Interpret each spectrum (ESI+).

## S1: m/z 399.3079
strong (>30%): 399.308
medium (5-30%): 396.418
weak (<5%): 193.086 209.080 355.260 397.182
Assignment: Unassigned. It comes off at 7.3 min.

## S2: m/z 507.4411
strong (>30%): 147.116 [C11H15+] 149.132 [C11H17+] 161.132 [C12H17+] 175.147 [C13H19+] 245.226 [C18H29+] 263.237 [C18H31O+]
medium (5-30%): 151.111 [C10H15O+] 163.148 [C12H19+] 165.127 [C11H17O+] 167.142 [C11H19O+] 179.142 [C12H19O+] 179.179 [C13H23+] 189.163 [C14H21+] 193.158 [C13H21O+] 207.174 [C14H23O+] 221.226 [C16H29+] 246.229 264.240
Assignment: Ion formula C32H59O4+; adduct and structure open. Class: Fatty Acyls. It comes off at 7.4 min.

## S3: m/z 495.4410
strong (>30%): 149.132 [C11H17+] 219.211 [C16H27+] 237.221 [C16H29O+]
medium (5-30%): 147.116 [C11H15+] 150.136 153.127 [C10H17O+] 163.147 [C12H19+] 164.152 167.143 [C11H19O+] 177.164 [C13H21+] 181.158 [C12H21O+] 238.225 255.232 385.345 399.361 [C28H47O+ loss of C3H12O3] 403.355 404.360 417.372 [C28H49O2+ loss of C3H10O2]
Assignment: Ion formula C31H59O4+; adduct and structure open. Class: Fatty Acyls. It comes off at 7.5 min.

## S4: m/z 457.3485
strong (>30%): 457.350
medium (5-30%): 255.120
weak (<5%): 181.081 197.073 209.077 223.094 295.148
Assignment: Unknown. It comes off at 7.6 min.

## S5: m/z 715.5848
strong (>30%): 715.585 [C43H80NaO6+ (precursor)]
medium (5-30%): 447.344 [C26H48NaO4+] 461.360 [C27H50NaO4+] 462.362 529.420 713.568
weak (<5%): 181.084 237.113 369.191 391.280 405.296 [C23H42NaO4+] 419.316 448.349 449.350 463.365 487.373 530.428
Assignment: C43H80NaO6+; most likely C43H80O6 as [M+Na]+. No structure assigned. Class: Glycerolipids. It comes off at 9.0 min.

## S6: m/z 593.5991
strong (>30%): 324.326 [C21H42NO+] 341.352 [C21H45N2O+] 342.353
medium (5-30%): 249.106 265.137 295.149 310.309 [C20H40NO+] 323.144 325.330 327.336 [C20H43N2O+] 328.322 355.367 [C22H47N2O+] 590.431 591.411 593.596 [C38H77N2O2+ (precursor)]
weak (<5%): 333.198 338.341 [C22H44NO+] 591.335
Assignment: C38H77N2O2+; most likely C38H76N2O2 as [M+H]+. No structure assigned. It comes off at 9.1 min.
Possible structures for C38H76N2O2 [M+H]+ (probability): CCCCCCCCCCCCCCCCC(=O)NCCCCNC(=O)CCCCCCCCCCCCCCCC (in silico) (14%); not listed (86%)

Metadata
MS platform: maXis
Preparation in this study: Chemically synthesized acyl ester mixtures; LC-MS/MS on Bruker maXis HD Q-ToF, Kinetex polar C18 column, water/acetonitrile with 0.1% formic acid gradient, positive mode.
Sample: run type: standard; method: LC-MS/MS, maXis Q-ToF, positive mode; material: synthetic acyl ester mixture with fatty acid C11:1
Project: Synthetic mixtures of acyl esters
Keywords: acyl esters, lipid
MassIVE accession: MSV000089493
